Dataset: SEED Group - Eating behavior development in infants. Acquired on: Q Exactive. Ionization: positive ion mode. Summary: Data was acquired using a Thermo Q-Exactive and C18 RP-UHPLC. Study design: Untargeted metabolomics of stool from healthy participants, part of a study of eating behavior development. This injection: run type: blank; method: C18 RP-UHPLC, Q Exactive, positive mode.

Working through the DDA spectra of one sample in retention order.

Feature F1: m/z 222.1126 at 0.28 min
dominant, >50%: 90.977 163.075 [C10H11O2+] 198.985 222.112 [C12H16NO3+ (precursor)] | major, 20-50%: 91.980 138.055 [C7H8NO2+] 145.065 [C10H9O+] 148.112 [C10H14N+] 168.974 194.118 [C11H16NO2+] | minor, 5-20%: 58.066 [C3H8N+] 73.029 [C3H5O2+] 82.065 [C5H8N+] 89.060 95.049 [C6H7O+] 110.060 [C6H8NO+] 163.039 [C9H7O3+] 176.107 [C11H14NO+] 176.981 184.969 195.149 204.103 [C12H14NO2+]
What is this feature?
The ion is C12H16NO3+. (p = 0.99)

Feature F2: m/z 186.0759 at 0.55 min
dominant, >50%: 126.055 [C6H8NO2+] | major, 20-50%: 84.044 [C4H6NO+] 84.960 144.065 [C6H10NO3+] | minor, 5-20%: 55.935 60.045 [C2H6NO+] 96.044 [C5H6NO+] 98.060 [C5H8NO+] 102.970 124.039 [C6H6NO2+] 128.107 140.143 145.133 163.940 168.066 [C8H10NO3+] 168.138 186.076 [C8H12NO4+ (precursor)] | trace, <5%: 86.096 [C5H12N+] 97.028 [C5H5O2+] 127.039 [C6H7O3+] 127.058 128.951
Which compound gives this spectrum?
The ion is C8H12NO4+. (p = 1.00).
Candidates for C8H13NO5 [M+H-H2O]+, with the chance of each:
- CC(=O)NC1C2OCC(O2)C(O)C1O (17%)
- other (83%)

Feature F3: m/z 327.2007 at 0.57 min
dominant, >50%: 89.060 [C4H9O2+ (*CCOCCO)] 133.086 [C6H13O3+ (*CCOCCOCCO)] | minor, 5-20%: 177.112 [C8H17O4+ (*CCOCCOCCOCCO)] 263.905 283.175 [C12H27O7+] | trace, <5%: 327.202 [C14H31O8+ (precursor)]
What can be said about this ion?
[M+H]+ of C14H30O8: heptaethylene glycol, OCCOCCOCCOCCOCCOCCOCCO. (p = 0.98).
Candidates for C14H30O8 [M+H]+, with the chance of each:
- heptaethylene glycol, OCCOCCOCCOCCOCCOCCOCCO (98%)
- other (2%)

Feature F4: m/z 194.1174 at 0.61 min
dominant, >50%: 194.117 [C11H16NO2+ (precursor)] | major, 20-50%: 89.060 135.044 [C8H7O2+] | minor, 5-20%: 58.066 [C3H8N+] 98.060 [C5H8NO+] 152.071 [C8H10NO2+] 153.027 171.038 191.941 | trace, <5%: 70.065 [C4H8N+] 84.960 98.096 [C6H12N+] 126.055 [C6H8NO2+] 133.086 136.112 [C9H14N+] 148.112 [C10H14N+] 149.012 166.086 [C9H12NO2+] 168.975 176.106 [C11H14NO+] 182.936 184.969
Which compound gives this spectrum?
The ion is C11H16NO2+. (p = 0.99).
Candidates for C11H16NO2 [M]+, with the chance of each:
- C[N+](C)(C)CC(=O)c1ccc(O)cc1 (in silico) (6%)
- (4-carboxyphenyl)methyl-trimethylazanium, C[N+](C)(C)Cc1ccc(C(=O)O)cc1 (4%)
- other (90%)

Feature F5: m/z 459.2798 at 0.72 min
dominant, >50%: 89.060 [C4H9O2+ (*CCOCCO)] 133.086 [C6H13O3+ (*CCOCCOCCO)] | minor, 5-20%: 73.029 [C3H5O2+] 87.044 [C4H7O2+] 177.112 [C8H17O4+ (*CCOCCOCCOCCO)]
What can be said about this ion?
[M+H]+ of C20H42O11: decaethylene glycol, OCCOCCOCCOCCOCCOCCOCCOCCOCCOCCO. (p = 0.92).
Candidates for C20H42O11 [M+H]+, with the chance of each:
- decaethylene glycol, OCCOCCOCCOCCOCCOCCOCCOCCOCCOCCO (92%)
- other (8%)
